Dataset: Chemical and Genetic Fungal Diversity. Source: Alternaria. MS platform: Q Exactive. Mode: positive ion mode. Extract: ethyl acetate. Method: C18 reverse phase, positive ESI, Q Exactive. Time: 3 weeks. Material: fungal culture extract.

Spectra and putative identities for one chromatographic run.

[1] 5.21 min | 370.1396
84.0809 2; 160.0758 1; 182.0814 3; 185.0711 7 "C11H9N2O+ (loss of C8H11NO4)"; 196.1121 2; 201.1148 4; 202.1224 5 "C13H16NO+ (loss of C6H4N2O4)"; 213.0660 10 "C12H9N2O2+ (loss of C7H11NO3)"; 229.0608 3; 236.0819 14 "C14H10N3O+ (loss of C5H10O4)"; 237.0856 1; 240.1014 2; 257.0556 2; 260.1190 2; 268.0718 3; 278.1289 9 "C17H16N3O+ (loss of C2H4O4)"; 296.1397 1; 306.1237 13 "C18H16N3O2+ (loss of CH2O2 + H2O)"; 307.1273 2; 323.1389 4; 324.1343 100 "C18H18N3O3+ (loss of CH2O2)"; 325.1373 13; 341.1496 13; 342.1526 5; 351.1333 2; 352.1292 61 "C19H18N3O4+ (loss of H2O)"; 353.1322 8; 370.1402 21 "C19H20N3O5+ (precursor)"
-> Likely formula C19H19N3O5 ([M+H]+, ion C19H20N3O5+). Estimated probability 0.98.

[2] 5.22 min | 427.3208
57.0702 16 "C4H9+"; 67.0544 16 "C5H7+"; 69.0700 25 "C5H9+"; 71.0493 26 "C4H7O+"; 81.0700 50 "C6H9+"; 83.0856 30 "C6H11+"; 85.0648 69 "C5H9O+"; 95.0856 31 "C7H11+"; 107.0856 20 "C8H11+"; 109.1013 22 "C8H13+"; 121.1013 17; 123.1169 53; 131.0857 16 "C10H11+"; 141.1275 100 "C9H17O+"; 145.1013 23 "C11H13+"; 147.1169 26; 159.1169 14 "C12H15+"; 209.1326 37 "C16H17+"; 213.1638 43 "C16H21+"; 249.1639 20; 267.1747 38 "C19H23O+ (loss of C9H20O2)"; 269.1902 19 "C19H25O+ (loss of C9H18O2)"; 285.1850 52 "C19H25O2+ (loss of C9H18O)"; 286.1925 69 "C19H26O2+•"; 287.2002 60 "C19H27O2+ (loss of C9H16O)"; 391.3013 18; 409.3115 38 "C28H41O2+ (loss of H2O)"; 427.3224 85 "C28H43O3+ (precursor)"
-> Ion formula C28H43O3+; adduct and structure open. Class: Steroids and steroid derivatives. Estimated probability 0.98.

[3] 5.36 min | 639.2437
81.0699 16 "C6H9+"; 85.0648 10 "C5H9O+"; 95.0856 10; 134.0601 10; 259.0966 68 "C15H15O4+"; 279.1229 10; 285.1853 10; 431.1909 12 "C20H31O10+"; 449.1997 26; 459.1827 12; 463.2116 27 "C28H31O6+ (loss of C6H8O6)"; 467.2060 12 "C27H31O7+ (loss of C7H8O5)"; 473.1957 20 "C29H29O6+ (loss of C5H10O6)"; 477.1919 28 "C28H29O7+ (loss of C6H10O5)"; 491.2078 45 "C29H31O7+ (loss of C5H8O5)"; 495.2016 26 "C28H31O8+ (loss of C6H8O4)"; 501.1916 11 "C30H29O7+ (loss of C4H10O5)"; 509.2172 50 "C29H33O8+ (loss of C5H6O4)"; 519.2020 39 "C30H31O8+ (loss of C4H8O4)"; 537.2123 47 "C30H33O9+ (loss of C4H6O3)"; 551.2280 67 "C31H35O9+ (loss of C3H4O3)"; 552.2313 12; 555.2219 15 "C30H35O10+ (loss of C4H4O2)"; 561.2122 37 "C32H33O9+ (loss of C2H6O3)"; 579.2229 57 "C32H35O10+ (loss of C2H4O2)"; 580.2252 11; 597.2332 49 "C32H37O11+ (loss of C2H2O)"; 639.2419 100 "C34H39O12+ (precursor)"
-> C34H38O12, [M+H]+: CC(=O)OC1(C)C(=O)C2=COC3(C=C2C(=C2C(=O)C(C)(OC(C)=O)C(=O)C4=COC5(CCCC(C)O5)CC42)C1=O)CCCC(C)O3 or an isomer (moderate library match).

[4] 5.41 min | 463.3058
81.0700 14 "C6H9+"; 85.0648 18 "C5H9O+"; 95.0855 13 "C7H11+"; 107.0856 15 "C8H11+"; 113.0598 14 "C6H9O2+"; 143.0856 13 "C11H11+"; 149.0598 8 "C9H9O2+"; 161.0961 25 "C11H13O+"; 171.1168 12 "C13H15+"; 173.0961 23 "C12H13O+"; 185.1324 10 "C14H17+"; 187.1118 9 "C13H15O+"; 191.1068 77 "C12H15O2+"; 203.1068 13 "C13H15O2+"; 223.1483 8 "C17H19+"; 225.1638 48 "C17H21+"; 229.1223 11 "C15H17O2+"; 249.1640 26 "C19H21+"; 267.1744 52; 283.1696 8; 284.1728 14; 285.1849 100 "C19H25O2+ (loss of C8H18O4)"; 286.1891 14; 303.1956 24 "C19H27O3+ (loss of C8H16O3)"; 387.2528 18 "C24H35O4+ (loss of C3H8O2)"; 445.2949 55 "C27H41O5+ (loss of H2O)"; 446.2985 9; 463.3044 23 "C27H43O6+ (precursor)"
-> Likely formula C27H42O6 ([M+H]+, ion C27H43O6+). Class: Steroids and steroid derivatives. Estimated probability 0.93.

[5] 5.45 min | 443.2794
67.0544 7 "C5H7+"; 69.0700 10 "C5H9+"; 81.0700 13 "C6H9+"; 83.0856 7 "C6H11+"; 85.0648 13 "C5H9O+"; 93.0700 5 "C7H9+"; 95.0492 8 "C6H7O+"; 95.0856 12 "C7H11+"; 107.0856 6 "C8H11+"; 109.1013 9 "C8H13+"; 113.0598 7 "C6H9O2+"; 121.1013 6; 123.1169 10; 173.0961 5 "C12H13O+"; 183.1171 6 "C14H15+"; 191.1069 7 "C12H15O2+"; 195.1170 5 "C15H15+"; 210.1404 15 "C16H18+•"; 211.1480 7 "C16H19+"; 223.1483 13 "C17H19+"; 265.1589 13 "C19H21O+ (loss of C8H18O4)"; 267.1745 8 "C19H23O+ (loss of C8H16O4)"; 283.1695 100 "C19H23O2+ (loss of C8H16O3)"; 284.1731 12; 285.1850 6 "C19H25O2+ (loss of C8H14O3)"; 367.2265 7 "C24H31O3+ (loss of C3H8O2)"; 407.2499 6; 425.2629 18
-> Ion formula C27H39O5+; adduct and structure open. Class: Steroids and steroid derivatives. Estimated probability 1.00.

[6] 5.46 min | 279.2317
67.0544 64 "C5H7+"; 69.0700 13 "C5H9+"; 81.0699 97 "C6H9+ (loss of C12H22O2)"; 83.0856 9 "C6H11+ (loss of C12H20O2)"; 93.0700 12 "C7H9+ (loss of C11H22O2)"; 95.0856 100 "C7H11+ (loss of C11H20O2)"; 107.0855 12 "C8H11+ (loss of C10H20O2)"; 109.1012 42 "C8H13+ (loss of C10H18O2)"; 119.0856 6 "C9H11+ (loss of C9H20O2)"; 121.1012 13; 123.1169 28; 131.0856 7 "C10H11+ (loss of C8H20O2)"; 133.1012 7; 135.1169 12; 137.1326 23 "C10H17+ (loss of C8H14O2)"; 147.1169 8; 149.0234 10; 149.1325 9 "C11H17+ (loss of C7H14O2)"; 151.1482 8 "C11H19+ (loss of C7H12O2)"; 159.1169 6; 161.1325 7 "C12H17+ (loss of C6H14O2)"; 173.1325 14; 187.1483 6; 195.1381 6 "C12H19O2+ (loss of C6H12)"; 209.1536 8 "C13H21O2+ (loss of C5H10)"; 243.2109 7 "C18H27+ (loss of 2 H2O)"; 261.2215 12 "C18H29O+ (loss of H2O)"; 279.2319 73 "C18H31O2+ (precursor)"
-> Ion formula C18H31O2+; adduct and structure open. Class: Fatty Acyls. Estimated probability 1.00.

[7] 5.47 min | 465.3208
85.0648 12 "C5H9O+"; 95.0856 6 "C7H11+"; 107.0856 6 "C8H11+"; 113.0597 10 "C6H9O2+"; 121.1012 8; 133.1013 4; 145.1012 12 "C11H13+"; 147.1169 10; 159.1169 6 "C12H15+"; 161.1325 7 "C12H17+"; 173.1326 16 "C13H17+"; 187.1482 7 "C14H19+"; 191.1067 5 "C12H15O2+"; 193.1223 5 "C12H17O2+"; 227.1794 7 "C17H23+"; 231.1379 5 "C15H19O2+"; 251.1795 13 "C19H23+"; 269.1902 20; 275.2006 9 "C18H27O2+ (loss of C9H18O4)"; 287.2005 99 "C19H27O2+ (loss of C8H18O4)"; 288.2039 12; 305.2110 100 "C19H29O3+ (loss of C8H16O3)"; 306.2144 11; 389.2686 12 "C24H37O4+ (loss of C3H8O2)"; 429.3006 5 "C27H41O4+ (loss of 2 H2O)"; 447.3103 42 "C27H43O5+ (loss of H2O)"; 448.3139 8; 465.3213 22 "C27H45O6+ (precursor)"
-> Ion formula C27H45O6+; adduct and structure open. Class: Steroids and steroid derivatives. Estimated probability 1.00.

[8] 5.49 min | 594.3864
58.0654 22 "C3H8N+"; 70.0652 4 "C4H8N+"; 86.0600 15 "C4H8NO+"; 86.0964 13 "C5H12N+"; 100.1121 4; 114.0550 73 "C5H8NO2+"; 157.0971 43 "C7H13N2O2+"; 166.1224 5; 175.1077 14 "C7H15N2O3+"; 182.1176 5 "C10H16NO2+"; 186.1125 5 "C9H16NO3+"; 194.1176 100 "C11H16NO2+"; 195.1211 5; 199.1442 19 "C10H19N2O2+"; 212.1281 13 "C11H18NO3+"; 255.1702 6 "C13H23N2O3+"; 271.1653 17 "C13H23N2O4+"; 283.1653 6 "C14H23N2O4+"; 340.2227 13 "C17H30N3O4+"; 368.2538 11 "C19H34N3O4+"; 439.2912 17; 453.3069 63 "C23H41N4O5+ (loss of C7H11NO2)"; 454.3099 9; 467.2859 16; 481.3016 61 "C24H41N4O6+ (loss of C6H11NO)"; 482.3047 10; 566.3907 4; 594.3803 52 "C30H52N5O7+ (precursor)"
-> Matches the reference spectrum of Destruxin B. Formula C30H51N5O7, ion [M+H]+, structure C1(C(C)CC)NC(=O)C2CCCN2C(=O)C(CC(C)C)OC(=O)CCNC(=O)C(C)N(C)C(=O)C(C(C)C)N(C)C1=O. Regioisomers cannot be ruled out by MS2. Compound class: Organic acids and derivatives / Peptidomimetics.

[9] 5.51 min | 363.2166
69.0700 51 "C5H9+"; 81.0700 21 "C6H9+"; 93.0699 28 "C7H9+"; 95.0856 39 "C7H11+"; 101.0598 64 "C5H9O2+"; 105.0699 44 "C8H9+"; 107.0856 16 "C8H11+"; 109.1013 88 "C8H13+"; 119.0856 19 "C9H11+"; 121.1012 18; 133.1012 20; 139.0754 35 "C8H11O2+"; 145.1012 31 "C11H13+"; 147.1169 100; 155.1064 17 "C9H15O2+"; 159.1169 14 "C12H15+"; 161.1326 19 "C12H17+"; 189.0912 30 "C12H13O2+ (loss of C9H18O3)"; 191.1068 25 "C12H15O2+ (loss of C9H16O3)"; 197.1325 16 "C15H17+ (loss of C6H14O5)"; 203.1795 23 "C15H23+ (loss of C6H8O5)"; 231.1744 17 "C16H23O+ (loss of C5H8O4)"; 243.1382 34 "C16H19O2+ (loss of C5H12O3)"; 249.1851 24 "C16H25O2+ (loss of C5H6O3)"; 299.2006 58 "C20H27O2+ (loss of CH2O2 + H2O)"; 317.2109 24 "C20H29O3+ (loss of CH2O2)"; 345.2059 61 "C21H29O4+ (loss of H2O)"; 363.2163 20 "C21H31O5+ (precursor)"
-> Ion formula C21H31O5+; adduct and structure open. Estimated probability 1.00.

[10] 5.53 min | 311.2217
67.0544 17 "C5H7+"; 71.0856 26 "C5H11+"; 81.0700 21 "C6H9+"; 83.0856 16 "C6H11+"; 84.0809 13; 93.0700 16 "C7H9+"; 95.0493 16 "C6H7O+"; 95.0856 50 "C7H11+"; 97.1012 12 "C7H13+"; 99.0805 29 "C6H11O+"; 107.0856 13 "C8H11+"; 109.1013 23 "C8H13+"; 119.0857 17 "C9H11+ (loss of C9H20O4)"; 123.0806 11 "C8H11O+ (loss of C10H20O3)"; 125.0962 16 "C8H13O+ (loss of C10H18O3)"; 133.1013 22; 137.0962 19 "C9H13O+ (loss of C9H18O3)"; 151.1118 26 "C10H15O+ (loss of C8H16O3)"; 155.1067 57 "C9H15O2+ (loss of C9H16O2)"; 159.1170 11 "C12H15+ (loss of C6H16O4)"; 167.1069 10 "C10H15O2+ (loss of C8H16O2)"; 167.1431 11 "C11H19O+ (loss of C7H12O3)"; 177.1275 12 "C12H17O+ (loss of C6H14O3)"; 275.2008 31 "C18H27O2+ (loss of 2 H2O)"; 293.0757 13; 293.1763 11; 293.2112 100 "C18H29O3+ (loss of H2O)"; 294.2135 12
-> Precursor ion composition C18H31O4+; no structure assigned.

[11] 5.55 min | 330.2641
55.0546 6 "C4H7+"; 67.0544 8 "C5H7+"; 71.0856 17 "C5H11+"; 81.0699 10 "C6H9+"; 83.0855 14 "C6H11+"; 93.0700 6 "C7H9+"; 95.0856 9 "C7H11+"; 97.1012 37 "C7H13+"; 99.0805 23 "C6H11O+"; 107.0856 13 "C8H11+"; 109.1013 7 "C8H13+"; 121.1013 5; 125.0962 57 "C8H13O+"; 133.1013 5; 135.0806 5 "C9H11O+ (loss of C9H25NO3)"; 135.1169 6; 151.1118 12 "C10H15O+ (loss of C8H21NO3)"; 153.0910 6 "C9H13O2+ (loss of C9H23NO2)"; 161.1325 11 "C12H17+ (loss of C6H19NO4)"; 163.1117 5 "C11H15O+ (loss of C7H21NO3)"; 171.1017 12 "C9H15O3+ (loss of C9H21NO)"; 179.1432 10 "C12H19O+ (loss of C6H17NO3)"; 189.1122 100 "C9H17O4+ (loss of C9H19N)"; 190.1157 6; 259.2058 6 "C18H27O+ (loss of H9NO3)"; 277.2163 56 "C18H29O2+ (loss of 2 H2O + NH3)"; 278.2198 6; 295.2272 17 "C18H31O3+ (loss of H2O + NH3)"
-> Ion formula C18H36NO4+; adduct and structure open. Class: Fatty Acyls. Estimated probability 1.00.

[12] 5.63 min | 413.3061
69.0700 4; 81.0700 4 "C6H9+"; 85.0648 4; 93.0700 3; 95.0856 5 "C7H11+"; 107.0856 4 "C8H11+"; 109.1013 5 "C8H13+"; 121.1013 6; 133.1013 5; 143.0857 3; 145.1012 5 "C11H13+"; 147.1170 7; 157.1013 6 "C12H13+"; 159.1169 7 "C12H15+"; 161.1326 3; 171.1168 6 "C13H15+"; 182.1177 5; 197.1328 3; 213.1638 4 "C16H21+"; 214.1075 8; 253.1952 100 "C19H25+ (loss of C8H16O3)"; 254.1987 13; 269.1901 5 "C19H25O+ (loss of C8H16O2)"; 271.2060 9 "C19H27O+ (loss of C8H14O2)"; 337.2525 5 "C24H33O+ (loss of C3H8O2)"; 395.2942 24 "C27H39O2+ (loss of H2O)"; 396.2969 4; 413.3047 26 "C27H41O3+ (precursor)"
-> Ion formula C27H41O3+; adduct and structure open. Estimated probability 0.99.
